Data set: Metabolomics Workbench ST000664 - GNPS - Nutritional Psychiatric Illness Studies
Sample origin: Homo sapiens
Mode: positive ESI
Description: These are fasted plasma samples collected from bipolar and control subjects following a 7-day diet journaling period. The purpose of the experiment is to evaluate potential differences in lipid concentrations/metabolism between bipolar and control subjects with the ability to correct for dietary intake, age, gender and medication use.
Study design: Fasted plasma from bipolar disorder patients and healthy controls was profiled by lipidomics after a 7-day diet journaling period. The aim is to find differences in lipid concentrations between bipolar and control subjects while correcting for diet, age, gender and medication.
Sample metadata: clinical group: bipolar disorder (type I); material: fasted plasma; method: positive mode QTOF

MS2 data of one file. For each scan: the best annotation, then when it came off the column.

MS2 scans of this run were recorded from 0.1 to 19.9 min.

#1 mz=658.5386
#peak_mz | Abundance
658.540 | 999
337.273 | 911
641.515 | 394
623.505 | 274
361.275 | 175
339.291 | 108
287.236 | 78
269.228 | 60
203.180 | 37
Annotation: diacylglycerol; DG 18:2_20:4; C41H68O5; [M+NH4]+. Eluted at 7.3 min.
Fragment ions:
  658.540 = C41H72NO5+ (precursor)
  641.515 = C41H69O5+ (NH3 lost)
  623.505 = C41H67O4+ (H2O + NH3 lost)
  361.275 = C23H37O3+
  339.291 = C21H39O3+
  337.273 = C21H37O3+
  287.236 = C20H31O+
  269.228 = C20H29+
  203.180 = C15H23+

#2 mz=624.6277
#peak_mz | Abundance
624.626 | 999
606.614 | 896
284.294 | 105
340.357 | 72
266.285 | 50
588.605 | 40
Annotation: Lipid Cer 40:0;O2 (C40H81NO3, [M+H]+), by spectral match. Class: ceramide. Eluted at 8.7 min.
Fragment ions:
  624.626 = C40H82NO3+ (precursor)
  340.357 = C22H46NO+
  284.294 = C18H38NO+
  266.285 = C18H36N+

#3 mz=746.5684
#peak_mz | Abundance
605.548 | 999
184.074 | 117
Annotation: Ion formula C41H81NO8P+; adduct and structure open. Likely class: Glycerophospholipids. Eluted at 7.5 min.
Fragment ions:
  605.548 = C39H73O4+
  184.074 = C5H15NO4P+

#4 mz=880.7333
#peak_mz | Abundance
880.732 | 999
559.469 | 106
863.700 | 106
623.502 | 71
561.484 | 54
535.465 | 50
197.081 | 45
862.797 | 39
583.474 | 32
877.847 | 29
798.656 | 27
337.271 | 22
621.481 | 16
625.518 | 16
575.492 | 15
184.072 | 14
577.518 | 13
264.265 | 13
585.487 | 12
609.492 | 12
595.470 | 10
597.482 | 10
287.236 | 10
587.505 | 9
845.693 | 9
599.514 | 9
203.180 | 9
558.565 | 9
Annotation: Formula only (level 4): ion C56H98NO6+; adduct uncertain. Eluted at 10.0 min.
Fragment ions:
  880.732 = C56H98NO6+ (precursor)
  798.656 = C54H86O4+•
  625.518 = C41H69O4+
  623.502 = C41H67O4+
  621.481 = C40H63NO4+•
  609.492 = C40H65O4+
  595.470 = C39H63O4+
  587.505 = C38H67O4+
  585.487 = C38H65O4+
  583.474 = C38H63O4+
  577.518 = C37H69O4+
  575.492 = C36H65NO4+•
  558.565 = C38H72NO+
  535.465 = C33H61NO4+•
  203.180 = C15H23+
  197.081 = C10H13O4+

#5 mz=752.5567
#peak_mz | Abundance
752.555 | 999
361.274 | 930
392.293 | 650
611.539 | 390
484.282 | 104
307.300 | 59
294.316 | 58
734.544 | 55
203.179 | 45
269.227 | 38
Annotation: [M+H]+ of PE O-38:5, C43H78NO7P; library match, given at the level the spectrum supports. (ether phosphatidylethanolamine). Eluted at 7.4 min.
Fragment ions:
  752.555 = C43H79NO7P+ (precursor)
  484.282 = C25H43NO6P+
  392.293 = C20H43NO4P+
  361.274 = C23H37O3+
  307.300 = C21H39O+
  294.316 = C20H40N+
  269.227 = C20H29+
  203.179 = C15H23+

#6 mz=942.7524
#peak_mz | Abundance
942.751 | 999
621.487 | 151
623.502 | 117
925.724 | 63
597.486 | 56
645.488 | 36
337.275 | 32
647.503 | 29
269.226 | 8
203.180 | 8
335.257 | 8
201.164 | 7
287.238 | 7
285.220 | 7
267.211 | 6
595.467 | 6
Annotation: Ion formula C61H100NO6+; adduct and structure open. Likely class: Glycerolipids. Eluted at 9.8 min.
Fragment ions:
  942.751 = C61H100NO6+ (precursor)
  647.503 = C43H67O4+
  645.488 = C43H65O4+
  623.502 = C41H67O4+
  621.487 = C41H65O4+
  597.486 = C39H65O4+
  337.275 = C21H37O3+
  335.257 = C21H35O3+
  287.238 = C20H31O+
  269.226 = C20H29+
  267.211 = C20H27+
  203.180 = C15H23+
  201.164 = C15H21+

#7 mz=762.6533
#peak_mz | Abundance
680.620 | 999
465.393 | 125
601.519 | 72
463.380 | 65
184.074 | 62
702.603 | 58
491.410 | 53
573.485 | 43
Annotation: Ion formula C47H88NO6+; adduct and structure open. Likely class: Glycerolipids. Eluted at 9.4 min.
Fragment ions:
  702.603 = C44H80NO5+ (C3H8O lost)
  680.620 = C42H82NO5+ (C5H6O lost)
  601.519 = C39H69O4+
  491.410 = C31H55O4+
  465.393 = C29H53O4+
  463.380 = C29H51O4+

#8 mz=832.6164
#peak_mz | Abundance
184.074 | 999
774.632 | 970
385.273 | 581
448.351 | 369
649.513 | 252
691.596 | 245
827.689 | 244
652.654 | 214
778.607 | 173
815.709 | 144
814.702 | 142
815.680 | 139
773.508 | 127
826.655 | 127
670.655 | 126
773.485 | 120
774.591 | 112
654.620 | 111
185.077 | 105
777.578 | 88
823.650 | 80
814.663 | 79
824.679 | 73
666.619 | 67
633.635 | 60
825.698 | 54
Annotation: Ion formula C49H87NO7P+; adduct and structure open. Likely class: Glycerophospholipids. Eluted at 8.3 min.
Fragment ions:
  777.578 = C46H82O7P+ (C3H5N lost)
  774.591 = C47H83O6P+•
  670.655 = C45H84NO2+
  666.619 = C45H80NO2+
  654.620 = C44H80NO2+
  652.654 = C46H84O+•
  649.513 = C42H67NO4+•
  633.635 = C46H81+
  184.074 = C5H15NO4P+

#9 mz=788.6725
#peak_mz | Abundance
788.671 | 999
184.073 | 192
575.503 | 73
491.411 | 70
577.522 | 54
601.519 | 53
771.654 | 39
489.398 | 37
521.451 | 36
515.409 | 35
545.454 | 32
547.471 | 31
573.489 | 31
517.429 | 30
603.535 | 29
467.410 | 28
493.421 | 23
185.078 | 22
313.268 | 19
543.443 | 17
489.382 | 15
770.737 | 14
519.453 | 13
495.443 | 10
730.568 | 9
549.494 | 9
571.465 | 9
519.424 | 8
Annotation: Level 3: TG 46:4 | C49H86O6 | [M+NH4]+. Eluted at 9.6 min.
Fragment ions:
  788.671 = C49H90NO6+ (precursor)
  771.654 = C49H87O6+ (NH3 lost)
  603.535 = C39H71O4+
  601.519 = C39H69O4+
  577.522 = C37H69O4+
  575.503 = C37H67O4+
  573.489 = C37H65O4+
  547.471 = C35H63O4+
  543.443 = C35H59O4+
  517.429 = C33H57O4+
  515.409 = C33H55O4+
  495.443 = C31H59O4+
  491.411 = C31H55O4+
  489.398 = C31H53O4+
  467.410 = C29H55O4+

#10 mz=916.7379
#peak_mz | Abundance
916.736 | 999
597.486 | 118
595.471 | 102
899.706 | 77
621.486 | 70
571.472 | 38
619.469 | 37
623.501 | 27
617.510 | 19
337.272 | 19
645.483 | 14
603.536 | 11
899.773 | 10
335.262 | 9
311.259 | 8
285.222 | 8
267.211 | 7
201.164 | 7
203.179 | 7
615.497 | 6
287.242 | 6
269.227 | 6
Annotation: Ion formula C59H98NO6+; adduct and structure open. Likely class: Glycerolipids. Eluted at 9.7 min.
Fragment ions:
  916.736 = C59H98NO6+ (precursor)
  623.501 = C41H67O4+
  621.486 = C41H65O4+
  615.497 = C39H67O5+
  603.536 = C39H71O4+
  597.486 = C39H65O4+
  595.471 = C39H63O4+
  571.472 = C37H63O4+
  311.259 = C19H35O3+
  285.222 = C20H29O+
  269.227 = C20H29+
  267.211 = C20H27+
  201.164 = C15H21+

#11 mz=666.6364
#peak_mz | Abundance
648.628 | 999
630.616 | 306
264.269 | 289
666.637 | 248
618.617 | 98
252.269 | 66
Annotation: Lipid Cer 42:1;O3 (C42H83NO4, [M+H]+); chains and positions are not fixed. Eluted at 8.8 min.
Fragment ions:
  666.637 = C42H84NO4+ (precursor)
  648.628 = C42H82NO3+ (H2O lost)
  618.617 = C41H80NO2+ (CH4O2 lost)
  264.269 = C18H34N+
  252.269 = C17H34N+

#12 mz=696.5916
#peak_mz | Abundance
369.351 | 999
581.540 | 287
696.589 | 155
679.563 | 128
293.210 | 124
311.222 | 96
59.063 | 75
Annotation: Ion formula C45H78NO4+; adduct and structure open. Likely class: Steroids and steroid derivatives. Eluted at 8.9 min.
Fragment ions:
  696.589 = C45H78NO4+ (precursor)
  369.351 = C27H45+
  311.222 = C18H31O4+
  293.210 = C18H29O3+

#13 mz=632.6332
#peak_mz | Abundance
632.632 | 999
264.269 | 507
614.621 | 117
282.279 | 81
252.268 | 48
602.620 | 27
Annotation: Ion formula C42H82NO2+; adduct and structure open. Likely class: Sphingolipids. Eluted at 9.0 min.
Fragment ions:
  632.632 = C42H82NO2+ (precursor)
  282.279 = C18H36NO+
  264.269 = C18H34N+
  252.268 = C17H34N+

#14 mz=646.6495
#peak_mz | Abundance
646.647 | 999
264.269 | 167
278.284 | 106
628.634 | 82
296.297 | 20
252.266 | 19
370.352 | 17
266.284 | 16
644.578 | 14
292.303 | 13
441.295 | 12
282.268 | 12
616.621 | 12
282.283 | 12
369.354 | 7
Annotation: Ion formula C43H84NO2+; adduct and structure open. Likely class: Sphingolipids. Eluted at 9.1 min.
Fragment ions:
  646.647 = C43H84NO2+ (precursor)
  296.297 = C19H38NO+
  292.303 = C20H38N+
  278.284 = C19H36N+
  266.284 = C18H36N+
  264.269 = C18H34N+

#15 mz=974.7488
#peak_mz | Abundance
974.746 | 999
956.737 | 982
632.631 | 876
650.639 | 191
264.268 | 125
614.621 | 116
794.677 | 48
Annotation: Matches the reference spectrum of Hex2Cer 18:1;O2/24:0: C54H103NO13, ion [M+H]+. Double-bond positions are not determined. Class: dihexosylceramide. Eluted at 8.2 min.
Fragment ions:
  974.746 = C54H104NO13+ (precursor)
  956.737 = C54H102NO12+ (H2O lost)

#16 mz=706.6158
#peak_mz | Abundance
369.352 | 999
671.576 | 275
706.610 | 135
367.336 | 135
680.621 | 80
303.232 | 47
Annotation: Lipid CE 20:4;O (C47H76O3, [M+NH4]+); chains and positions are not fixed. Eluted at 9.3 min.
Fragment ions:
  706.610 = C47H80NO3+ (precursor)
  671.576 = C47H75O2+ (H2O + NH3 lost)
  369.352 = C27H45+
  367.336 = C27H43+
  303.232 = C20H31O2+

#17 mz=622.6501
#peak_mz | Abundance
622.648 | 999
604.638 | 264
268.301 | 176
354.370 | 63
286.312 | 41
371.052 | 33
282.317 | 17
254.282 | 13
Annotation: Likely formula C41H83NO2 ([M+H]+, ion C41H84NO2+). Likely class: Fatty Acyls. Eluted at 9.2 min.
Structure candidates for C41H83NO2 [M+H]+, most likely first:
  CCCCCCCCCCCCCCCCCCCCCCC(=O)NC(C)C(O)CCCCCCCCCCCCCCC (in silico), p=0.19
  something else, p=0.81
Fragment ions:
  622.648 = C41H84NO2+ (precursor)
  604.638 = C41H82NO+ (H2O lost)
  286.312 = C18H40NO+
  282.317 = C19H40N+
  268.301 = C18H38N+

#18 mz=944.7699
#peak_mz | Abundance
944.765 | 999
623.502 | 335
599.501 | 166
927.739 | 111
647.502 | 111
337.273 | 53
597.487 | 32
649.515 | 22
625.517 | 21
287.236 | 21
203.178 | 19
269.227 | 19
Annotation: Formula only (level 4): ion C61H102NO6+; adduct uncertain. Eluted at 10.0 min.
Fragment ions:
  944.765 = C61H102NO6+ (precursor)
  647.502 = C43H67O4+
  625.517 = C41H69O4+
  623.502 = C41H67O4+
  599.501 = C39H67O4+
  597.487 = C39H65O4+
  337.273 = C21H37O3+
  287.236 = C20H31O+
  269.227 = C20H29+

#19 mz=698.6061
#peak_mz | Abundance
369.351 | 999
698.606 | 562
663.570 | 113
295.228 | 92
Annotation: Ion formula C45H80NO4+; adduct and structure open. Likely class: Steroids and steroid derivatives. Eluted at 8.6 min.
Fragment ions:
  698.606 = C45H80NO4+ (precursor)
  663.570 = C45H75O3+ (H2O + NH3 lost)
  369.351 = C27H45+
  295.228 = C18H31O3+
